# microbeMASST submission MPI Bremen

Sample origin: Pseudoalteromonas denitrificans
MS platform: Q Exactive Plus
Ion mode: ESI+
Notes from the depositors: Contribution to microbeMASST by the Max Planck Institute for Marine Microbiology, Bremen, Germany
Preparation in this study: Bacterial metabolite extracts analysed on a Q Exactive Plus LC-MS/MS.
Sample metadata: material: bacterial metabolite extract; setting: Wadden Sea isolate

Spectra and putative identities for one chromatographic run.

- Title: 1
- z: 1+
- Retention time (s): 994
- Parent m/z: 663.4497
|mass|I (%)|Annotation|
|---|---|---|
|439.2012|27|C26H32O4P+|
|495.2638|100|C30H40O4P+ (C12H24 lost)|
|551.3268|25|C34H48O4P+ (C8H16 lost)|
|607.3863|3||
Annotation: [M+H]+, C42H63O4P, CC(C)(C)c1ccc(OP(=O)(Oc2ccc(C(C)(C)C)cc2C(C)(C)C)Oc2ccc(C(C)(C)C)cc2C(C)(C)C)c(C(C)(C)C)c1, Tris(2,4-di-tert-butylphenyl)phosphate [level 2]

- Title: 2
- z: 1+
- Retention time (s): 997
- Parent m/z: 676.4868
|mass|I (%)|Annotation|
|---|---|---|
|57.0704|12|C4H9+|
|58.0657|4|C3H8N+|
|67.0547|9|C5H7+|
|69.0703|16|C5H9+|
|71.0858|9|C5H11+|
|81.0699|27|C6H9+|
|83.0857|14|C6H11+|
|95.0854|24|C7H11+|
|97.1012|13|C7H13+|
|109.1009|15|C8H13+|
|111.1167|13|C8H15+|
|121.1011|11|C9H13+|
|123.1167|13|C9H15+|
|135.1162|9|C10H15+|
|137.1319|5|C10H17+|
|237.2201|14|C16H29O+|
|521.4164|15||
|535.4696|100|C34H63O4+ (C2H8NO4P lost)|
Annotation: Lipid: PE 31:1 (C36H70NO8P, [M+H]+). Sum composition; the individual chains are not resolved.

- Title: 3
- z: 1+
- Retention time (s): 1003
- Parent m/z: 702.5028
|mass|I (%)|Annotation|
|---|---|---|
|57.0705|3||
|67.0545|10|C5H7+|
|69.0702|13|C5H9+|
|81.0700|18|C6H9+|
|83.0857|19|C6H11+|
|95.0855|24|C7H11+|
|97.1011|15|C7H13+|
|109.1008|11|C8H13+|
|111.1165|12|C8H15+|
|121.1006|13|C9H13+|
|123.1162|12|C9H15+|
|135.1160|16|C10H15+|
|137.1319|4|C10H17+|
|149.1318|8|C11H17+|
|237.2201|16|C16H29O+|
|251.2348|12||
|508.4289|7||
|561.4853|100|C36H65O4+ (C2H8NO4P lost)|
Annotation: Fragments are those of a phosphatidylethanolamine. Mass fits PE 33:2, C38H72NO8P, as [M+H]+.

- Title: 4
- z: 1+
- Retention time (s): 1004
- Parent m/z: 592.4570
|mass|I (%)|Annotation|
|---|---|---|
|57.0704|4|C4H9+|
|69.0702|3||
|81.0700|5|C6H9+|
|83.0858|4|C6H11+|
|95.0855|7|C7H11+|
|97.1014|3||
|109.1010|7|C8H13+|
|123.1164|4|C9H15+|
|124.0059|32|C2H6NO3S+|
|238.2528|3||
|254.2467|2||
|320.2238|100|C16H34NO3S+|
|334.2393|48|C17H36NO3S+|
|338.2343|46|C16H36NO4S+|
|352.2498|18|C17H38NO4S+|
|362.2330|2||
|556.4371|17|C32H62NO4S+ (2 H2O lost)|
|574.4456|5||
Annotation: C32H66NO6S+; most likely C32H65NO6S as [M+H]+. No structure assigned. (p = 0.91).
Candidates for C32H65NO6S [M+H]+, with the chance of each: CC(C)CCCCCCCCCCCC(O)C(CS(=O)(=O)O)NC(=O)C(O)CCCCCCCCCCC(C)C (23%); CCCCCCCCCCCCCCC(O)C(CS(=O)(=O)O)NC(=O)C(O)CCCCCCCCCCCCC (3%); other (74%)

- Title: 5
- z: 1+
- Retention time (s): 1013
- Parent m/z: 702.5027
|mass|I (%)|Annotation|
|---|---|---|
|67.0546|9|C5H7+|
|69.0702|18|C5H9+|
|81.0701|20|C6H9+|
|83.0856|17|C6H11+|
|95.0855|26|C7H11+|
|97.1012|14|C7H13+|
|109.1013|11|C8H13+|
|111.1167|11|C8H15+|
|121.1007|15|C9H13+|
|123.1167|7|C9H15+|
|135.1161|17|C10H15+|
|137.1320|3||
|149.1321|8|C11H17+|
|237.2198|11|C16H29O+|
|251.2358|11|C17H31O+|
|311.2569|3||
|508.4312|4||
|561.4855|100|C36H65O4+ (C2H8NO4P lost)|
Annotation: Fragments are those of a phosphatidylethanolamine. Mass fits PE 33:2, C38H72NO8P, as [M+H]+.

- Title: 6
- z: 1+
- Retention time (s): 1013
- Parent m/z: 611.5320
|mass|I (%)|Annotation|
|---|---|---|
|70.0654|27|C4H8N+|
|115.0864|100|C5H11N2O+|
|116.0704|9|C5H10NO2+|
|333.2892|10|C21H37N2O+|
|351.2987|22|C21H39N2O2+|
|352.2841|9|C21H38NO3+|
|357.3121|3|C20H41N2O3+|
|369.3069|12||
Annotation: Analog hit: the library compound | CCCCCCCCCCCCCCC(=O)OC(CCCCCCC)CCCCCCC(=O)NC(CCCN)C(=O)O | [M+H]+ | delta +14.0157 | +CH2. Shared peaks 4, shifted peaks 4. Ion C36H71N2O5+, neutral C36H70N2O5. Probably one more CH2 (methylated form or homolog); the site is not known. The link is tentative.

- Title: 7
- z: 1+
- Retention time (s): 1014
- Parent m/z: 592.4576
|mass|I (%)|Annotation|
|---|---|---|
|57.0704|3||
|69.0702|3||
|81.0701|5|C6H9+|
|83.0857|4|C6H11+|
|95.0855|7|C7H11+|
|97.1013|4||
|109.1010|7|C8H13+|
|123.1164|4||
|124.0059|33|C2H6NO3S+|
|137.1321|2||
|238.2521|3||
|320.2237|100|C16H34NO3S+|
|334.2393|44|C17H36NO3S+|
|338.2344|43|C16H36NO4S+|
|352.2499|19|C17H38NO4S+|
|556.4371|16|C32H62NO4S+ (2 H2O lost)|
|574.4472|7|C32H64NO5S+ (H2O lost)|
|592.4502|2||
Annotation: C32H66NO6S+; most likely C32H65NO6S as [M+H]+. No structure assigned. (p = 0.91).
Candidates for C32H65NO6S [M+H]+, with the chance of each: CC(C)CCCCCCCCCCCC(O)C(CS(=O)(=O)O)NC(=O)C(O)CCCCCCCCCCC(C)C (23%); CCCCCCCCCCCCCCC(O)C(CS(=O)(=O)O)NC(=O)C(O)CCCCCCCCCCCCC (3%); other (74%)

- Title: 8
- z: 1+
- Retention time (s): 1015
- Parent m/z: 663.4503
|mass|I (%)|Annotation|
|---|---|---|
|57.0704|2||
|383.1389|2|C22H24O4P+|
|439.2015|29|C26H32O4P+|
|495.2639|100|C30H40O4P+ (C12H24 lost)|
|551.3268|27|C34H48O4P+ (C8H16 lost)|
|607.3881|3|C38H56O4P+ (C4H8 lost)|
Annotation: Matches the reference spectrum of Tris(2,4-di-tert-butylphenyl)phosphate. Formula C42H63O4P, ion [M+H]+, structure c1(OP(=O)(Oc2ccc(C(C)(C)C)cc2C(C)(C)C)Oc2ccc(C(C)(C)C)cc2C(C)(C)C)ccc(C(C)(C)C)cc1C(C)(C)C.

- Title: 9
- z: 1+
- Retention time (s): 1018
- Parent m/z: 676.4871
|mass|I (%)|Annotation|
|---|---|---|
|57.0704|12|C4H9+|
|66.9868|10||
|67.0546|9|C5H7+|
|69.0702|14|C5H9+|
|71.0858|10|C5H11+|
|81.0700|27|C6H9+|
|83.0857|21|C6H11+|
|85.1014|4|C6H13+|
|95.0856|35|C7H11+|
|97.1013|19|C7H13+|
|109.1009|17|C8H13+|
|111.1167|10|C8H15+|
|123.1165|10|C9H15+|
|135.1164|11|C10H15+|
|137.1318|8|C10H17+|
|237.2206|11|C16H29O+|
|521.4161|20||
|535.4698|100|C34H63O4+ (C2H8NO4P lost)|
Annotation: Lipid: PE 31:1 (C36H70NO8P, [M+H]+).

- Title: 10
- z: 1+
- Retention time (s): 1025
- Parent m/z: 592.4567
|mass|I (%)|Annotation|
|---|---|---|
|57.0704|3||
|69.0701|3||
|81.0702|5|C6H9+|
|83.0857|5|C6H11+|
|95.0855|6|C7H11+|
|97.1011|4||
|109.1011|6|C8H13+|
|123.1164|4||
|124.0059|35|C2H6NO3S+|
|137.1317|3||
|238.2519|3||
|254.2471|3||
|320.2239|100|C16H34NO3S+|
|334.2395|50|C17H36NO3S+|
|338.2343|47|C16H36NO4S+|
|352.2501|19|C17H38NO4S+|
|556.4376|17|C32H62NO4S+ (2 H2O lost)|
|574.4498|7|C32H64NO5S+ (H2O lost)|
Annotation: C32H66NO6S+; most likely C32H65NO6S as [M+H]+. No structure assigned. (p = 0.91).
Candidates for C32H65NO6S [M+H]+, with the chance of each: CCCCCCCCCCCCCCC(O)C(=O)NC(CS(=O)(=O)O)C(O)CCCCCCCCCCCCC (10%); other (90%)

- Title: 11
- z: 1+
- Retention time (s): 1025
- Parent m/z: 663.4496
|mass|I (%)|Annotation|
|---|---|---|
|57.0704|3||
|383.1386|3|C22H24O4P+|
|439.2013|26|C26H32O4P+|
|495.2639|100|C30H40O4P+ (C12H24 lost)|
|551.3265|27|C34H48O4P+ (C8H16 lost)|
Annotation: C42H63O4P, seen as [M+H]+. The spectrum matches Tris(2,4-di-tert-butylphenyl)phosphate, CC(C)(C)c1ccc(OP(=O)(Oc2ccc(C(C)(C)C)cc2C(C)(C)C)Oc2ccc(C(C)(C)C)cc2C(C)(C)C)c(C(C)(C)C)c1 (MSI level 2).

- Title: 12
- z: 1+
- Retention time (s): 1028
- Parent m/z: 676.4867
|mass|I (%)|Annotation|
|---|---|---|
|57.0704|11|C4H9+|
|67.0546|10|C5H7+|
|69.0702|16|C5H9+|
|71.0859|8|C5H11+|
|81.0700|27|C6H9+|
|83.0856|18|C6H11+|
|85.1014|7|C6H13+|
|95.0856|28|C7H11+|
|97.1015|14|C7H13+|
|109.1010|14|C8H13+|
|111.1168|12|C8H15+|
|121.1009|10|C9H13+|
|123.1164|14|C9H15+|
|135.1164|10|C10H15+|
|137.1322|8|C10H17+|
|237.2205|11|C16H29O+|
|521.4208|19|C32H57O5+ (C4H14NO3P lost)|
|535.4698|100|C34H63O4+ (C2H8NO4P lost)|
Annotation: PE 31:1, C36H70NO8P, [M+H]+; phosphatidylethanolamine by its class-specific fragments.

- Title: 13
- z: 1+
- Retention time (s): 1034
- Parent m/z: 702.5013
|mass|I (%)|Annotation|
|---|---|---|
|55.0546|6|C4H7+|
|67.0547|10|C5H7+|
|69.0702|17|C5H9+|
|81.0700|17|C6H9+|
|83.0857|14|C6H11+|
|95.0856|23|C7H11+|
|97.1011|15|C7H13+|
|109.1009|11|C8H13+|
|111.1164|11|C8H15+|
|121.1007|16|C9H13+|
|123.1166|11|C9H15+|
|135.1161|19|C10H15+|
|137.1319|6|C10H17+|
|149.1319|6|C11H17+|
|237.2205|14|C16H29O+|
|251.2352|12||
|508.4326|7||
|561.4852|100|C36H65O4+ (C2H8NO4P lost)|
Annotation: [M+H]+ of PE 33:2, C38H72NO8P (rule-based lipid annotation).

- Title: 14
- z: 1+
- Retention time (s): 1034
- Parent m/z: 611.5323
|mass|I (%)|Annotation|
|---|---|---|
|67.8922|3||
|67.8966|4||
|70.0655|30|C4H8N+|
|115.0863|100|C5H11N2O+|
|116.0705|3|C5H10NO2+|
|133.0971|3|C5H13N2O2+|
|191.1782|3||
|332.3734|3||
|333.2879|14|C21H37N2O+|
|337.7812|3||
|340.7233|3||
|351.2982|24||
|352.2825|5|C21H38NO3+|
|357.3098|4|C20H41N2O3+|
|369.3092|14|C21H41N2O3+|
Annotation: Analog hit: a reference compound | CCCCCCCCCCCCCCC(=O)OC(CCCCCCC)CCCCCCC(=O)NC(CCCN)C(=O)O | [M+H]+ | delta +14.0157 | +CH2. (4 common, 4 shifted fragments) Likely C36H70N2O5, observed as [M+H]+. Likely change: one more CH2 (methylated form or homolog). The formula is firmer than the structure.

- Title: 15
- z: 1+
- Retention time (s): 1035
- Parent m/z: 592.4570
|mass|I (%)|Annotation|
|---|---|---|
|57.0704|3||
|69.0700|3||
|71.0859|2||
|81.0700|4||
|83.0856|4|C6H11+|
|95.0855|7|C7H11+|
|97.1011|2||
|109.1010|7|C8H13+|
|123.1169|3||
|124.0058|30|C2H6NO3S+|
|238.2518|3||
|320.2237|100|C16H34NO3S+|
|334.2392|46|C17H36NO3S+|
|338.2342|43|C16H36NO4S+|
|352.2497|19|C17H38NO4S+|
|556.4367|16|C32H62NO4S+ (2 H2O lost)|
|574.4449|7||
Annotation: C32H66NO6S+; most likely C32H65NO6S as [M+H]+. No structure assigned. (p = 0.91).
Candidates for C32H65NO6S [M+H]+, with the chance of each: CCCCCCCCCCCCCCC(O)C(=O)NC(CS(=O)(=O)O)C(O)CCCCCCCCCCCCC (10%); other (90%)

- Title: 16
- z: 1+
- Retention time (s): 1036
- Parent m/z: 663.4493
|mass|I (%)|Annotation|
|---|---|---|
|57.0705|3||
|383.1405|4|C22H24O4P+|
|439.2030|31|C26H32O4P+|
|495.2654|100|C30H40O4P+ (C12H24 lost)|
|551.3281|30|C34H48O4P+ (C8H16 lost)|
|607.3866|3||
Annotation: Neutral formula C42H63O4P ([M+H]+); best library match Tris(2,4-di-tert-butylphenyl)phosphate, SMILES CC(C)(C)c1ccc(OP(=O)(Oc2ccc(C(C)(C)C)cc2C(C)(C)C)Oc2ccc(C(C)(C)C)cc2C(C)(C)C)c(C(C)(C)C)c1.

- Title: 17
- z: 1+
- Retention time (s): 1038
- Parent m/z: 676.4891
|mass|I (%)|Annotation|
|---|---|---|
|57.0706|7|C4H9+|
|58.0656|7|C3H8N+|
|67.0549|9|C5H7+|
|69.0704|20|C5H9+|
|71.0862|8|C5H11+|
|81.0702|26|C6H9+|
|83.0859|24|C6H11+|
|85.1016|7|C6H13+|
|95.0860|40|C7H11+|
|97.1014|19|C7H13+|
|109.1013|17|C8H13+|
|111.1172|8|C8H15+|
|121.1010|7|C9H13+|
|123.1168|10|C9H15+|
|135.1167|8|C10H15+|
|237.2211|6|C16H29O+|
|521.4198|45|C32H57O5+ (C4H14NO3P lost)|
|535.4714|100|C34H63O4+ (C2H8NO4P lost)|
Annotation: phosphatidylethanolamine; PE 31:1; C36H70NO8P; [M+H]+.

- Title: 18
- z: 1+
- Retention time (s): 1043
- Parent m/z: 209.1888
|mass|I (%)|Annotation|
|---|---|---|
|57.0703|7|C4H9+ (C10H16O lost)|
|67.8990|3||
|69.0703|3|C5H9+ (C9H16O lost)|
|81.0700|3|C6H9+ (C8H16O lost)|
|83.0857|11|C6H11+ (C8H14O lost)|
|85.1011|9|C6H13+ (C8H12O lost)|
|95.0855|21|C7H11+ (C7H14O lost)|
|107.0852|6|C8H11+ (C6H14O lost)|
|109.1011|10|C8H13+ (C6H12O lost)|
|111.0798|5|C7H11O+ (C7H14 lost)|
|117.9591|3||
|121.1008|8|C9H13+ (C5H12O lost)|
|125.0957|19|C8H13O+ (C6H12 lost)|
|135.1162|14|C10H15+ (C4H10O lost)|
|153.1268|36|C10H17O+ (C4H8 lost)|
|167.1423|6|C11H19O+ (C3H6 lost)|
|191.1782|11|C14H23+ (H2O lost)|
|209.1890|100|C14H25O+ (precursor)|
Annotation: Ion formula C14H25O+; adduct and structure open. (p = 1.00).
Candidates for C14H26O2 [M+H-H2O]+, with the chance of each: 2,4,7,9-Tetramethyl-5-decyne-4,7-diol, CC(C)CC(C)(O)C#CC(C)(O)CC(C)C (30%); other (70%)

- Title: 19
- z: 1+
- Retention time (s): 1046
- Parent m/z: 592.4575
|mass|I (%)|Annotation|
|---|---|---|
|57.0703|2||
|69.0701|4||
|71.0857|2||
|81.0700|5|C6H9+|
|83.0857|5|C6H11+|
|95.0854|5|C7H11+|
|97.1010|3||
|109.1010|7|C8H13+|
|123.1165|4||
|124.0059|33|C2H6NO3S+|
|137.1317|3||
|238.2516|3||
|320.2237|100|C16H34NO3S+|
|334.2391|51|C17H36NO3S+|
|338.2341|46|C16H36NO4S+|
|352.2498|21|C17H38NO4S+|
|556.4365|17|C32H62NO4S+ (2 H2O lost)|
|574.4477|7|C32H64NO5S+ (H2O lost)|
Annotation: C32H66NO6S+; most likely C32H65NO6S as [M+H]+. No structure assigned. (p = 0.91).
Candidates for C32H65NO6S [M+H]+, with the chance of each: CC(C)CCCCCCCCCCCC(O)C(CS(=O)(=O)O)NC(=O)C(O)CCCCCCCCCCC(C)C (23%); CCCCCCCCCCCCCCC(O)C(CS(=O)(=O)O)NC(=O)C(O)CCCCCCCCCCCCC (3%); other (74%)

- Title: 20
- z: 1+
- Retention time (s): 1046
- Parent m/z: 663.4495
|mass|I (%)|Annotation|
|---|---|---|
|57.0705|3||
|383.1377|2||
|439.2014|28|C26H32O4P+|
|495.2638|100|C30H40O4P+ (C12H24 lost)|
|551.3264|28|C34H48O4P+ (C8H16 lost)|
|607.3840|3||
Annotation: Putatively Tris(2,4-di-tert-butylphenyl)phosphate (C42H63O4P, [M+H]+): CC(C)(C)c1ccc(OP(=O)(Oc2ccc(C(C)(C)C)cc2C(C)(C)C)Oc2ccc(C(C)(C)C)cc2C(C)(C)C)c(C(C)(C)C)c1

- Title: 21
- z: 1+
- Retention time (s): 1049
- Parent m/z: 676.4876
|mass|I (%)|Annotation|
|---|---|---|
|57.0704|18|C4H9+|
|58.0655|7|C3H8N+|
|67.0546|11|C5H7+|
|69.0702|17|C5H9+|
|71.0859|15|C5H11+|
|81.0702|29|C6H9+|
|83.0858|19|C6H11+|
|95.0856|34|C7H11+|
|97.1015|17|C7H13+|
|109.1009|16|C8H13+|
|111.1166|11|C8H15+|
|121.1008|10|C9H13+|
|123.1163|11|C9H15+|
|135.1159|10|C10H15+|
|137.1317|9|C10H17+|
|237.2198|14|C16H29O+|
|521.4167|23|C32H57O5+ (C4H14NO3P lost)|
|535.4698|100|C34H63O4+ (C2H8NO4P lost)|
Annotation: PE 31:1, C36H70NO8P, [M+H]+; phosphatidylethanolamine by its class-specific fragments. Only the total of carbons and double bonds is known.

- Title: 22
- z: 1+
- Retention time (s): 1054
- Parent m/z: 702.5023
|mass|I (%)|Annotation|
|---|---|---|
|67.0546|14|C5H7+|
|69.0703|14|C5H9+|
|81.0702|25|C6H9+|
|83.0857|18|C6H11+|
|93.0698|5|C7H9+|
|95.0855|27|C7H11+|
|97.1011|16|C7H13+|
|109.1012|10|C8H13+|
|111.1166|11|C8H15+|
|121.1009|17|C9H13+|
|123.1165|9|C9H15+|
|135.1166|19|C10H15+|
|137.1321|6|C10H17+|
|237.2208|15|C16H29O+|
|251.2355|11|C17H31O+|
|325.2713|4||
|508.4314|7||
|561.4854|100|C36H65O4+ (C2H8NO4P lost)|
Annotation: Fragments are those of a phosphatidylethanolamine. Mass fits PE 33:2, C38H72NO8P, as [M+H]+. Only the total of carbons and double bonds is known.

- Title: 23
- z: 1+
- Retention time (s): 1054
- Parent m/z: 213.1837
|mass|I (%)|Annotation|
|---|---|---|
|55.0547|6|C4H7+ (C9H18O2 lost)|
|69.0702|19|C5H9+ (C8H16O2 lost)|
|71.0494|18|C4H7O+ (C9H18O lost)|
|81.0701|35|C6H9+ (C7H16O2 lost)|
|83.0857|18|C6H11+ (C7H14O2 lost)|
|93.0698|11|C7H9+ (C6H16O2 lost)|
|95.0856|61|C7H11+ (C6H14O2 lost)|
|107.0856|19|C8H11+ (C5H14O2 lost)|
|109.1010|14|C8H13+ (C5H12O2 lost)|
|121.1011|32||
|123.1170|10|C9H15+ (C4H10O2 lost)|
|135.1163|17|C10H15+ (C3H10O2 lost)|
|137.1319|7|C10H17+ (C3H8O2 lost)|
|149.1320|10|C11H17+ (C2H8O2 lost)|
|151.1479|7|C11H19+ (C2H6O2 lost)|
|177.1630|35|C13H21+ (2 H2O lost)|
|195.1371|13||
|213.1841|100|C13H25O2+ (precursor)|
Annotation: Ion formula C13H25O2+; adduct and structure open. (p = 1.00)

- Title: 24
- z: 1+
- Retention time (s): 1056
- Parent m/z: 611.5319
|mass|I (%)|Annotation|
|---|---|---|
|70.0655|26|C4H8N+|
|115.0864|100|C5H11N2O+|
|116.0704|8|C5H10NO2+|
|133.0965|3|C5H13N2O2+|
|333.2888|10|C21H37N2O+|
|351.2983|24|C21H39N2O2+|
|352.2844|10|C21H38NO3+|
|357.3082|3||
|369.3087|11||
|387.3180|2||
Annotation: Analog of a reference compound (CCCCCCCCCCCCCCC(=O)OC(CCCCCCC)CCCCCCC(=O)NC(CCCN)C(=O)O); mass difference +14.0157, +CH2. (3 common, 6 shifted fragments) Likely C36H70N2O5, observed as [M+H]+. Suggests one more CH2 (methylated form or homolog). The scaffold is a hypothesis.

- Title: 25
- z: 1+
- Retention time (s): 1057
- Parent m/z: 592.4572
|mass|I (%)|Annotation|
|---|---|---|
|57.0704|3||
|69.0701|3||
|81.0701|5|C6H9+|
|83.0856|4|C6H11+|
|95.0856|6|C7H11+|
|97.1011|4||
|109.1010|5|C8H13+|
|111.1166|2||
|123.1168|4||
|124.0059|31|C2H6NO3S+|
|137.1322|2||
|238.2520|4||
|320.2238|100|C16H34NO3S+|
|334.2393|47|C17H36NO3S+|
|338.2342|45|C16H36NO4S+|
|352.2497|18|C17H38NO4S+|
|556.4361|17|C32H62NO4S+ (2 H2O lost)|
|574.4462|7|C32H64NO5S+ (H2O lost)|
Annotation: C32H66NO6S+; most likely C32H65NO6S as [M+H]+. No structure assigned. Class: Fatty Acyls. (p = 0.91).
Candidates for C32H65NO6S [M+H]+, with the chance of each: CC(C)CCCCCCCCCCCC(O)C(CS(=O)(=O)O)NC(=O)C(O)CCCCCCCCCCC(C)C (23%); CCCCCCCCCCCCCCC(O)C(CS(=O)(=O)O)NC(=O)C(O)CCCCCCCCCCCCC (3%); other (74%)

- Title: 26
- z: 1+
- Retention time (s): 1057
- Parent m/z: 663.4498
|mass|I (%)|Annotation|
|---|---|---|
|57.0704|2||
|383.1383|4|C22H24O4P+|
|439.2014|27|C26H32O4P+|
|495.2639|100|C30H40O4P+ (C12H24 lost)|
|551.3268|26|C34H48O4P+ (C8H16 lost)|
|607.3895|3|C38H56O4P+ (C4H8 lost)|
Annotation: [M+H]+, C42H63O4P, CC(C)(C)c1ccc(OP(=O)(Oc2ccc(C(C)(C)C)cc2C(C)(C)C)Oc2ccc(C(C)(C)C)cc2C(C)(C)C)c(C(C)(C)C)c1, Tris(2,4-di-tert-butylphenyl)phosphate [level 2]

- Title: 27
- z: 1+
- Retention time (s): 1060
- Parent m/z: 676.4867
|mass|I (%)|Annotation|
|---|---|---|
|57.0704|16|C4H9+|
|69.0703|16|C5H9+|
|71.0859|15|C5H11+|
|74.0968|43|C4H12N+|
|81.0702|26|C6H9+|
|83.0857|18|C6H11+|
|89.0599|11||
|95.0856|26|C7H11+|
|97.1012|11|C7H13+|
|109.1010|15|C8H13+|
|111.1166|10|C8H15+|
|121.1009|11|C9H13+|
|123.1166|11|C9H15+|
|147.0469|11||
|217.1611|14||
|521.4197|21|C32H57O5+ (C4H14NO3P lost)|
|535.4699|100|C34H63O4+ (C2H8NO4P lost)|
|603.3569|27||
Annotation: PE 31:1, C36H70NO8P, [M+H]+; phosphatidylethanolamine by its class-specific fragments.

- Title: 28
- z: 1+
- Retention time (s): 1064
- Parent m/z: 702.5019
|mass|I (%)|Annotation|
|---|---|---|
|55.0547|7|C4H7+|
|67.0546|10|C5H7+|
|69.0703|18|C5H9+|
|81.0701|24|C6H9+|
|83.0859|15|C6H11+|
|95.0856|28|C7H11+|
|97.1012|18|C7H13+|
|109.1012|11|C8H13+|
|111.1168|7|C8H15+|
|121.1007|13|C9H13+|
|123.1164|8|C9H15+|
|135.1163|18|C10H15+|
|137.1324|6|C10H17+|
|149.1321|9|C11H17+|
|237.2202|13|C16H29O+|
|251.2360|11|C17H31O+|
|508.4342|8|C31H58NO4+ (C7H15O4P lost)|
|561.4850|100|C36H65O4+ (C2H8NO4P lost)|
Annotation: Fragments are those of a phosphatidylethanolamine. Mass fits PE 33:2, C38H72NO8P, as [M+H]+.

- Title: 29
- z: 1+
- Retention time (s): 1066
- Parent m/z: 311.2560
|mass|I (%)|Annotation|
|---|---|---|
|55.0547|17|C4H7+|
|57.0340|29|C3H5O+|
|57.0704|22|C4H9+|
|67.0546|31|C5H7+|
|69.0702|55|C5H9+|
|71.0859|14|C5H11+|
|81.0701|46|C6H9+|
|83.0857|50|C6H11+|
|93.0699|17|C7H9+|
|95.0855|45|C7H11+|
|97.1012|46|C7H13+|
|107.0853|15|C8H11+|
|109.1010|17|C8H13+|
|121.1008|38|C9H13+ (C10H22O3 lost)|
|123.1165|13|C9H15+ (C10H20O3 lost)|
|135.1162|32|C10H15+ (C9H20O3 lost)|
|149.1318|17|C11H17+ (C8H18O3 lost)|
|311.2565|100|C19H35O3+ (precursor)|
Annotation: Ion formula C19H35O3+; adduct and structure open. (p = 1.00)
